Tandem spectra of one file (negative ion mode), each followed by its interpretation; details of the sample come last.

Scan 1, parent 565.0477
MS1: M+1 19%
pic 78.957 intensité 36
pic 92.927 intensité 11
pic 94.923 intensité 5
pic 96.968 intensité 24 "H2O4P-"
pic 111.019 intensité 3 "C4H3N2O2-"
pic 146.044 intensité 4
pic 150.979 intensité 2 "C3H4O5P-"
pic 158.925 intensité 5
pic 211.002 intensité 10
pic 241.013 intensité 14
pic 272.958 intensité 9
pic 280.020 intensité 6 "C8H11NO8P-"
pic 309.970 intensité 3
pic 318.880 intensité 2
pic 320.980 intensité 9
pic 323.030 intensité 100 "C14H12O7P-"
pic 324.029 intensité 5
pic 376.807 intensité 3
pic 384.986 intensité 16
pic 402.997 intensité 3
pic 411.913 intensité 3
pic 565.042 intensité 3 "C15H23N2O17P2- (precursor)"
Interpretation: [M-H]- of Uridine diphosphate glucose (C15H24N2O17P2); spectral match. [nH]1c(=O)ccn(C2OC(COP(=O)(O)OP(=O)(O)OC3OC(CO)C(O)C(O)C3O)C(O)C2O)c1=O Stereochemistry is not determined. (Nucleosides, nucleotides, and analogues / Pyrimidine nucleotides). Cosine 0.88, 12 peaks. Elutes at 1.3 min. Collision energy 30.

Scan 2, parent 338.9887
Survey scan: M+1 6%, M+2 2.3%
pic 78.957 intensité 22
pic 92.927 intensité 6
pic 94.924 intensité 5
pic 96.968 intensité 100 "H2O4P-"
pic 138.979 intensité 5 "C2H4O5P-"
pic 150.979 intensité 3
pic 158.925 intensité 7
pic 168.991 intensité 4
pic 176.934 intensité 9
pic 223.000 intensité 3
pic 241.013 intensité 49
pic 338.989 intensité 7 "C6H13O12P2- (precursor)"
Interpretation: The ion is C6H13O12P2-. This ion alone may not settle the call. Elutes at 1.3 min. Collision energy 30.

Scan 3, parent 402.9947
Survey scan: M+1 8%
pic 78.957 intensité 64
pic 92.927 intensité 2
pic 96.968 intensité 11 "H2O4P- dihydrogen phosphate"
pic 111.019 intensité 69 "C4H3N2O2- (*n1ccc(O)nc1=O)"
pic 154.928 intensité 3
pic 158.925 intensité 100
pic 174.980 intensité 2
pic 176.910 intensité 11
pic 192.989 intensité 5 "C5H6O6P-"
pic 211.000 intensité 3 "C5H8O7P-"
pic 272.958 intensité 29 "C8H5NO6P2-•"
pic 290.967 intensité 8
pic 302.005 intensité 16
pic 305.019 intensité 16
pic 323.030 intensité 6
pic 345.012 intensité 7
pic 384.985 intensité 27
pic 402.997 intensité 29
Interpretation: Neutral formula C9H14N2O12P2 ([M-H]-); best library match Uridine 5'-diphosphate, SMILES O=c1nc(O)ccn1C1OC(COP(=O)(O)OP(=O)(O)O)C(O)C1O. Class: Nucleosides, nucleotides, and analogues > Pyrimidine nucleotides. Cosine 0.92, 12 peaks. Elutes at 1.5 min. Collision energy 30.

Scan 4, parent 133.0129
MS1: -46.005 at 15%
pic 71.012 intensité 58 "C3H3O2- (CH2O3 lost)"
pic 72.992 intensité 11 "C2HO3- (C2H4O2 lost)"
pic 75.007 intensité 26 "C2H3O3- (C2H2O2 lost)"
pic 89.022 intensité 11
pic 92.024 intensité 14
pic 96.968 intensité 19
pic 107.035 intensité 47
pic 115.003 intensité 100 "C4H3O4- (H2O lost)"
pic 133.013 intensité 46 "C4H5O5- (precursor)"
Interpretation: The ion is C4H5O5-. Elutes at 1.6 min. Collision energy 30.

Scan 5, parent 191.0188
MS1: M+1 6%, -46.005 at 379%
pic 57.033 intensité 4
pic 85.028 intensité 19 "C4H5O2-"
pic 87.007 intensité 29 "C3H3O3-"
pic 102.947 intensité 6
pic 111.007 intensité 100 "C5H3O3- (CH4O4 lost)"
pic 112.011 intensité 4
pic 129.018 intensité 8 "C5H5O4- (CH2O3 lost)"
pic 130.998 intensité 3 "C4H3O5- (*C(O)(CC(=O)O)C(=O)O)"
pic 133.014 intensité 6
pic 173.008 intensité 2 "C6H5O6- (H2O lost)"
pic 191.019 intensité 16 "C6H7O7- (precursor)"
Interpretation: Putatively Citric acid (C6H8O7, [M-H]-): O=C(O)CC(O)(CC(=O)O)C(=O)O. Belongs to Carboxylic acids and derivatives. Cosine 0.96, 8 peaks. Elutes at 1.6 min. Collision energy 30.

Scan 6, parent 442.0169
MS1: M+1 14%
pic 78.957 intensité 63
pic 96.968 intensité 3 "H2O4P- dihydrogen phosphate"
pic 150.042 intensité 81
pic 158.925 intensité 100
pic 192.990 intensité 2
pic 230.009 intensité 3 "C3H10N3O5P2-"
pic 272.957 intensité 12 "C8H5NO6P2-•"
pic 290.968 intensité 3
pic 328.060 intensité 5
pic 344.041 intensité 44
pic 362.054 intensité 6
pic 366.020 intensité 4
pic 384.034 intensité 21
pic 424.004 intensité 26 "C10H12N5O10P2- (H2O lost)"
pic 425.008 intensité 2
pic 442.015 intensité 18 "C10H14N5O11P2- (precursor)"
Interpretation: Guanosine diphosphate, C10H15N5O11P2, [M-H]-, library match (level 2). SMILES C1(O)C(O)C(COP(=O)(O)OP(=O)(O)O)OC1n1cnc2c(=O)nc(N)[nH]c21. Class: Purine nucleotides. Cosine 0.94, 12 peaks. Elutes at 1.6 min. Collision energy 30.

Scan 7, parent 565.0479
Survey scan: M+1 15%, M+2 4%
pic 78.957 intensité 30
pic 96.968 intensité 15 "H2O4P-"
pic 111.019 intensité 3 "C4H3N2O2-"
pic 150.979 intensité 3 "C3H4O5P-"
pic 158.925 intensité 5
pic 211.002 intensité 8
pic 241.013 intensité 14
pic 272.958 intensité 9
pic 280.021 intensité 5 "C8H11NO8P-"
pic 305.020 intensité 2
pic 320.980 intensité 8
pic 323.030 intensité 100 "C14H12O7P-"
pic 324.030 intensité 6
pic 384.986 intensité 15
pic 402.997 intensité 5
pic 565.055 intensité 4
Interpretation: Neutral formula C15H24N2O17P2 ([M-H]-); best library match Uridine diphosphate glucose, SMILES [nH]1c(=O)ccn(C2OC(COP(=O)(O)OP(=O)(O)OC3OC(CO)C(O)C(O)C3O)C(O)C2O)c1=O. No standard was run, so an isomer is possible. Belongs to Nucleosides, nucleotides, and analogues > Pyrimidine nucleotides. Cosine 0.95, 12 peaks. Elutes at 1.6 min. Collision energy 30.

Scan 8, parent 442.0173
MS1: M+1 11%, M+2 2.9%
pic 78.957 intensité 63
pic 96.968 intensité 3 "H2O4P- dihydrogen phosphate"
pic 150.042 intensité 82
pic 158.925 intensité 100
pic 230.009 intensité 4 "C3H10N3O5P2-"
pic 272.958 intensité 13 "C8H5NO6P2-•"
pic 290.968 intensité 2
pic 344.041 intensité 48
pic 345.043 intensité 4
pic 362.055 intensité 3
pic 424.004 intensité 29 "C10H12N5O10P2- (H2O lost)"
pic 442.015 intensité 18 "C10H14N5O11P2- (precursor)"
Interpretation: [M-H]-, C10H15N5O11P2, Nc1nc(=O)c2ncn(C3OC(COP(=O)(O)OP(=O)(O)O)C(O)C3O)c2[nH]1, Guanosine diphosphate [level 2]. (Nucleosides, nucleotides, and analogues / Purine nucleotides). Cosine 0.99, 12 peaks. Elutes at 1.8 min. Collision energy 30.

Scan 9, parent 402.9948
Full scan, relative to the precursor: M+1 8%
pic 78.957 intensité 62
pic 96.968 intensité 8 "H2O4P- dihydrogen phosphate"
pic 111.018 intensité 67 "C4H3N2O2- (*n1ccc(O)nc1=O)"
pic 158.925 intensité 100
pic 176.935 intensité 5
pic 192.990 intensité 5 "C5H6O6P-"
pic 272.958 intensité 26 "C8H5NO6P2-•"
pic 290.968 intensité 6
pic 305.019 intensité 15
pic 323.030 intensité 6
pic 384.985 intensité 25
pic 402.996 intensité 28
Interpretation: Putatively Uridine 5'-diphosphate (C9H14N2O12P2, [M-H]-): O=c1nc(O)ccn1C1OC(COP(=O)(O)OP(=O)(O)O)C(O)C1O. Compound class: Nucleosides, nucleotides, and analogues > Pyrimidine nucleotides. Elutes at 1.9 min. Collision energy 30.

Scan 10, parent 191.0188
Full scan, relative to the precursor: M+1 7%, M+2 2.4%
pic 57.033 intensité 3 "C3H5O-"
pic 85.028 intensité 21 "C4H5O2-"
pic 87.007 intensité 33 "C3H3O3-"
pic 102.947 intensité 7
pic 111.007 intensité 100 "C5H3O3- (CH4O4 lost)"
pic 112.010 intensité 4
pic 115.019 intensité 3
pic 129.018 intensité 9 "C5H5O4- (CH2O3 lost)"
pic 146.011 intensité 2
pic 147.008 intensité 9
pic 173.008 intensité 3 "C6H5O6- (H2O lost)"
pic 191.019 intensité 19 "C6H7O7- (precursor)"
Interpretation: Putatively Citric acid (C6H8O7, [M-H]-): C(C(=O)O)C(O)(CC(=O)O)C(=O)O. Belongs to Organic acids and derivatives / Carboxylic acids and derivatives. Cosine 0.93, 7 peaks. Elutes at 2.0 min. Collision energy 30.

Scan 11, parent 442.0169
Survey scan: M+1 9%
pic 78.957 intensité 58
pic 96.968 intensité 3 "H2O4P- dihydrogen phosphate"
pic 128.034 intensité 7
pic 150.042 intensité 79
pic 158.925 intensité 100
pic 200.057 intensité 12
pic 230.009 intensité 2 "C3H10N3O5P2-"
pic 272.958 intensité 10 "C8H5NO6P2-•"
pic 290.968 intensité 2
pic 313.000 intensité 2
pic 344.041 intensité 44
pic 362.055 intensité 4
pic 424.004 intensité 26 "C10H12N5O10P2- (H2O lost)"
pic 425.008 intensité 3
pic 442.016 intensité 14 "C10H14N5O11P2- (precursor)"
Interpretation: [M-H]- of Guanosine diphosphate (C10H15N5O11P2); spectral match. Nc1nc(=O)c2ncn(C3OC(COP(=O)(O)OP(=O)(O)O)C(O)C3O)c2[nH]1. Compound class: Nucleosides, nucleotides, and analogues > Purine nucleotides. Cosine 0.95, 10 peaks. Elutes at 2.0 min. Collision energy 30.

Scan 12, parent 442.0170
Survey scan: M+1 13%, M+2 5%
pic 67.998 intensité 3
pic 78.957 intensité 61
pic 85.062 intensité 3
pic 150.042 intensité 84
pic 158.925 intensité 100
pic 180.065 intensité 5
pic 238.024 intensité 7
pic 272.958 intensité 10 "C8H5NO6P2-•"
pic 344.041 intensité 43
pic 362.048 intensité 4
pic 381.139 intensité 3
pic 424.003 intensité 24 "C10H12N5O10P2- (H2O lost)"
pic 428.705 intensité 3
pic 442.016 intensité 18 "C10H14N5O11P2- (precursor)"
Interpretation: Putatively Guanosine diphosphate (C10H15N5O11P2, [M-H]-): C1(O)C(COP(=O)(O)OP(=O)(O)O)OC(n2cnc3c(=O)nc(N)[nH]c32)C1O. Belongs to Nucleosides, nucleotides, and analogues / Purine nucleotides. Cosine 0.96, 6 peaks. Elutes at 2.2 min. Collision energy 30.

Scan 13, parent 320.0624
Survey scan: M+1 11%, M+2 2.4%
pic 74.023 intensité 7 "C2H4NO2-"
pic 86.024 intensité 5 "C3H4NO2-"
pic 99.055 intensité 3
pic 110.023 intensité 100 "C5H4NO2-"
pic 111.007 intensité 13 "C5H3O3-"
pic 128.034 intensité 65 "C5H6NO3-"
pic 143.045 intensité 45
pic 146.044 intensité 8 "C5H8NO4-"
pic 153.066 intensité 3
pic 167.082 intensité 4
pic 172.061 intensité 7
pic 179.045 intensité 12
pic 191.049 intensité 3
pic 196.060 intensité 7 "C9H10NO4-"
pic 197.056 intensité 2
pic 210.089 intensité 14
pic 216.050 intensité 7 "C8H10NO6-"
pic 240.050 intensité 32
pic 241.056 intensité 2
pic 254.077 intensité 11
pic 272.087 intensité 6
pic 284.042 intensité 3
Interpretation: C11H14NO10-; most likely C11H15NO10 as [M-H]-. No structure assigned. Class: Carboxylic acids and derivatives. Elutes at 2.3 min. Collision energy 30.
Candidates for C11H15NO10 [M-H]-, with the chance of each: O=C(O)CCC(NC(=O)C(O)(CC(=O)O)CC(=O)O)C(=O)O 22%; O=C(O)CCC(NC(=O)CC(O)(CC(=O)O)C(=O)O)C(=O)O 17%; NC(C(=O)O)C(CC(=O)O)C(=O)CC(O)(CC(=O)O)C(=O)O 4%; not listed 57%

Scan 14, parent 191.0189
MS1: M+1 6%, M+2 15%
pic 57.033 intensité 3
pic 58.993 intensité 2
pic 72.992 intensité 3
pic 75.007 intensité 4
pic 85.028 intensité 19 "C4H5O2-"
pic 87.007 intensité 29 "C3H3O3-"
pic 87.924 intensité 5
pic 101.004 intensité 5
pic 102.947 intensité 71
pic 103.919 intensité 6
pic 111.007 intensité 100 "C5H3O3- (CH4O4 lost)"
pic 112.012 intensité 3
pic 115.020 intensité 6
pic 116.999 intensité 2
pic 121.897 intensité 3
pic 129.018 intensité 7 "C5H5O4- (CH2O3 lost)"
pic 131.015 intensité 4
pic 143.045 intensité 3
pic 146.011 intensité 15
pic 147.008 intensité 47
pic 148.141 intensité 3
pic 191.019 intensité 16 "C6H7O7- (precursor)"
Interpretation: The ion is C6H7O7-. Elutes at 2.3 min. Collision energy 30.

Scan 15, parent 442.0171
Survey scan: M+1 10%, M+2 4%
pic 50.982 intensité 4
pic 70.903 intensité 5
pic 78.957 intensité 67 "O3P- metaphosphate"
pic 114.996 intensité 5
pic 150.042 intensité 79
pic 158.925 intensité 100
pic 166.024 intensité 5
pic 183.947 intensité 5
pic 272.958 intensité 15 "C8H5NO6P2-•"
pic 344.041 intensité 47
pic 362.048 intensité 7
pic 376.232 intensité 5
pic 424.004 intensité 26 "C10H12N5O10P2- (H2O lost)"
pic 442.015 intensité 20 "C10H14N5O11P2- (precursor)"
Interpretation: Level 2: Guanosine diphosphate | C10H15N5O11P2 | [M-H]- | Nc1nc(=O)c2ncn(C3OC(COP(=O)(O)OP(=O)(O)O)C(O)C3O)c2[nH]1. (Purine nucleotides). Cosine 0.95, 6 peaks. Elutes at 2.4 min. Collision energy 30.

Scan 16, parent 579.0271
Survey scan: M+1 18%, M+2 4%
pic 53.913 intensité 6
pic 78.957 intensité 34
pic 111.019 intensité 47 "C4H3N2O2-"
pic 123.974 intensité 6
pic 158.925 intensité 52
pic 254.990 intensité 32
pic 272.958 intensité 21
pic 290.968 intensité 8
pic 295.685 intensité 6
pic 305.020 intensité 22 "C14H10O6P-"
pic 323.030 intensité 49 "C14H12O7P-"
pic 334.959 intensité 6
pic 384.986 intensité 28
pic 402.997 intensité 100
Interpretation: Level 2: Uridine 5'-diphosphoglucuronic acid | C15H22N2O18P2 | [M-H]- | O=C(O)C1OC(OP(=O)(O)OP(=O)(O)OCC2OC(n3ccc(=O)[nH]c3=O)C(O)C2O)C(O)C(O)C1O Stereochemistry is not determined. (Pyrimidine nucleotides). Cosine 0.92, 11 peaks. Elutes at 2.4 min. Collision energy 30.

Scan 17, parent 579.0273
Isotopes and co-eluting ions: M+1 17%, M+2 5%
pic 71.877 intensité 6
pic 78.957 intensité 28
pic 96.968 intensité 12 "H2O4P-"
pic 110.904 intensité 4
pic 111.018 intensité 40 "C4H3N2O2-"
pic 140.942 intensité 4
pic 158.925 intensité 42
pic 192.990 intensité 6 "C5H6O6P-"
pic 254.990 intensité 41 "C6H8O9P-"
pic 272.958 intensité 10
pic 290.968 intensité 5
pic 305.019 intensité 23 "C14H10O6P-"
pic 323.029 intensité 44 "C14H12O7P-"
pic 384.986 intensité 35
pic 397.146 intensité 4
pic 402.996 intensité 100
pic 403.997 intensité 5
Interpretation: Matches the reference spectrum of Uridine 5'-diphosphoglucuronic acid. Formula C15H22N2O18P2, ion [M-H]-, structure C1(O)C(O)C(OP(=O)(O)OP(=O)(O)OCC2OC(n3ccc(=O)[nH]c3=O)C(O)C2O)OC(C(=O)O)C1O. A positional isomer or stereoisomer could give the same spectrum. Compound class: Nucleosides, nucleotides, and analogues > Pyrimidine nucleotides. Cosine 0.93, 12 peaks. Elutes at 2.6 min. Collision energy 30.

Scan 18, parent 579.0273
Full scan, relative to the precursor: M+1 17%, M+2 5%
pic 78.957 intensité 34
pic 96.968 intensité 17 "H2O4P-"
pic 111.018 intensité 47 "C4H3N2O2-"
pic 131.950 intensité 5
pic 158.924 intensité 53
pic 254.990 intensité 36
pic 265.780 intensité 6
pic 272.958 intensité 10
pic 274.789 intensité 5
pic 297.682 intensité 4
pic 305.019 intensité 23 "C14H10O6P-"
pic 323.029 intensité 46 "C14H12O7P-"
pic 384.985 intensité 34
pic 402.996 intensité 100
pic 403.997 intensité 5
pic 432.340 intensité 5
pic 488.816 intensité 5
Interpretation: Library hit: Uridine 5'-diphosphoglucuronic acid; C15H22N2O18P2; [M-H]-; O=C(O)C1OC(OP(=O)(O)OP(=O)(O)OCC2OC(n3ccc(=O)[nH]c3=O)C(O)C2O)C(O)C(O)C1O. No standard was run, so an isomer is possible. Compound class: Nucleosides, nucleotides, and analogues / Pyrimidine nucleotides. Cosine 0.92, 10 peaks. Elutes at 2.9 min. Collision energy 30.

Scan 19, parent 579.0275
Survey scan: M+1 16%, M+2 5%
pic 78.957 intensité 35
pic 96.968 intensité 15 "H2O4P-"
pic 104.980 intensité 5
pic 111.019 intensité 31 "C4H3N2O2-"
pic 158.925 intensité 39
pic 191.067 intensité 4
pic 192.990 intensité 5 "C5H6O6P-"
pic 211.002 intensité 6
pic 233.991 intensité 5
pic 254.991 intensité 31
pic 272.326 intensité 4
pic 272.958 intensité 9
pic 290.968 intensité 6
pic 305.020 intensité 17 "C14H10O6P-"
pic 323.031 intensité 41 "C14H12O7P-"
pic 384.986 intensité 29
pic 402.997 intensité 100
Interpretation: C15H22N2O18P2, seen as [M-H]-. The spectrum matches Uridine 5'-diphosphoglucuronic acid, O=C(O)C1OC(OP(=O)(O)OP(=O)(O)OCC2OC(n3ccc(=O)[nH]c3=O)C(O)C2O)C(O)C(O)C1O (MSI level 2). Isomers are not excluded. Class: Pyrimidine nucleotides. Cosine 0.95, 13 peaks. Elutes at 3.3 min. Collision energy 30.

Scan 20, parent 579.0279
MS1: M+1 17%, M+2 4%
pic 78.957 intensité 31
pic 96.968 intensité 17 "H2O4P-"
pic 111.019 intensité 52 "C4H3N2O2-"
pic 158.924 intensité 57
pic 179.111 intensité 5
pic 192.990 intensité 7 "C5H6O6P-"
pic 254.990 intensité 32
pic 272.958 intensité 17
pic 290.968 intensité 10
pic 305.020 intensité 23 "C14H10O6P-"
pic 323.029 intensité 46 "C14H12O7P-"
pic 384.987 intensité 28
pic 402.997 intensité 100
pic 404.004 intensité 7
pic 526.116 intensité 6
Interpretation: Uridine 5'-diphosphoglucuronic acid, C15H22N2O18P2, [M-H]-, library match (level 2). SMILES O=C(O)C1OC(OP(=O)(O)OP(=O)(O)OCC2OC(n3ccc(=O)[nH]c3=O)C(O)C2O)C(O)C(O)C1O No standard was run, so an isomer is possible. Compound class: Nucleosides, nucleotides, and analogues > Pyrimidine nucleotides. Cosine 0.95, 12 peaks. Elutes at 3.4 min. Collision energy 30.

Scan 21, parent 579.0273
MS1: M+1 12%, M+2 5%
pic 78.957 intensité 28
pic 96.968 intensité 15 "H2O4P-"
pic 111.018 intensité 45 "C4H3N2O2-"
pic 158.924 intensité 39
pic 210.999 intensité 6 "C5H8O7P-"
pic 254.990 intensité 35 "C6H8O9P-"
pic 272.958 intensité 8
pic 305.020 intensité 17 "C14H10O6P-"
pic 323.029 intensité 42 "C14H12O7P-"
pic 384.986 intensité 25
pic 402.997 intensité 100
pic 403.997 intensité 8
pic 467.050 intensité 6
Interpretation: [M-H]- of Uridine 5'-diphosphoglucuronic acid (C15H22N2O18P2); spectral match. O=C(O)C1OC(OP(=O)(O)OP(=O)(O)OCC2OC(n3ccc(=O)[nH]c3=O)C(O)C2O)C(O)C(O)C1O Stereochemistry is not determined. Belongs to Pyrimidine nucleotides. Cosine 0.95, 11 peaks. Elutes at 3.6 min. Collision energy 30.

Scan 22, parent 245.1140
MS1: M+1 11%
pic 73.058 intensité 2
pic 87.007 intensité 4 "C3H3O3-"
pic 101.004 intensité 2
pic 109.015 intensité 3
pic 113.034 intensité 11 "C4H5N2O2-"
pic 115.019 intensité 5
pic 130.086 intensité 100 "C6H12NO2-"
pic 131.089 intensité 4
pic 140.070 intensité 6 "C7H10NO2-"
pic 156.101 intensité 4
pic 180.988 intensité 4
pic 183.112 intensité 18 "C9H15N2O2- (CH2O3 lost)"
pic 184.096 intensité 2
pic 185.081 intensité 4 "C9H13O4- (CH4N2O lost)"
pic 210.078 intensité 9
pic 227.102 intensité 16 "C10H15N2O4- (H2O lost)"
Interpretation: C10H17N2O5-; most likely C10H18N2O5 as [M-H]-. No structure assigned. Class: Carboxylic acids and derivatives. Elutes at 4.2 min. Collision energy 30.
Candidates for C10H18N2O5 [M-H]-, with the chance of each: aspartylleucine, CC(C)CC(NC(=O)C(N)CC(=O)O)C(=O)O 16%; Asp-Ile, CCC(C)C(NC(=O)C(N)CC(=O)O)C(=O)O 14%; not listed 70%

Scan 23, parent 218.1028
pic 68.994 intensité 3
pic 71.012 intensité 9
pic 87.005 intensité 2
pic 88.039 intensité 100 "C3H6NO2-"
pic 89.042 intensité 3
pic 101.004 intensité 3
pic 112.984 intensité 9
pic 127.870 intensité 5
pic 145.050 intensité 2
pic 146.081 intensité 51 "C6H12NO3- (*NC(=O)C(O)C(C)(C)CO)"
pic 159.860 intensité 5
Interpretation: Best structure, with high confidence: pantothenic acid, CC(C)(CO)C(O)C(=O)NCCC(=O)O (C9H17NO5, [M-H]-). Class: Organooxygen compounds. Elutes at 4.7 min. Collision energy 30.
Candidates for C9H17NO5 [M-H]-, with the chance of each: pantothenic acid, CC(C)(CO)C(O)C(=O)NCCC(=O)O 95%; not listed 5%

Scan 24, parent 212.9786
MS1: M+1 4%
pic 72.945 intensité 4
pic 104.899 intensité 3
pic 118.898 intensité 4
pic 125.096 intensité 4
pic 157.862 intensité 6
pic 168.989 intensité 100 "C3F7- (CO2 lost)"
pic 169.880 intensité 3
pic 192.990 intensité 4
Interpretation: Best structure, with high confidence: PFBA, O=C(O)C(F)(F)C(F)(F)C(F)(F)F (C4HF7O2, [M-H]-). Elutes at 6.3 min. Collision energy 30.
Candidates for C4HF7O2 [M-H]-, with the chance of each: PFBA, O=C(O)C(F)(F)C(F)(F)C(F)(F)F 95%; not listed 5%

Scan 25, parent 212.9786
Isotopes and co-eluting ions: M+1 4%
pic 51.007 intensité 3
pic 72.947 intensité 4
pic 118.898 intensité 3
pic 120.896 intensité 3
pic 125.096 intensité 3
pic 148.894 intensité 3
pic 168.989 intensité 100 "C3F7- (CO2 lost)"
pic 169.880 intensité 5
pic 169.993 intensité 4
pic 192.990 intensité 5
Interpretation: Best structure, with high confidence: PFBA, O=C(O)C(F)(F)C(F)(F)C(F)(F)F (C4HF7O2, [M-H]-). Elutes at 6.7 min. Collision energy 30.
Candidates for C4HF7O2 [M-H]-, with the chance of each: PFBA, O=C(O)C(F)(F)C(F)(F)C(F)(F)F 92%; not listed 8%

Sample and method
Organism: Homo sapiens
MS platform: Agilent 6545 QTOF
Run details: genotype: control (empty vector); material: breast cancer cells; strain: MDA-MB-231; extract: 80% methanol; chromatography: Reversed phase; Agilent InfityLab Poroshell 120 SB-C18 (100 x 2.1mm, 2.7um)
Data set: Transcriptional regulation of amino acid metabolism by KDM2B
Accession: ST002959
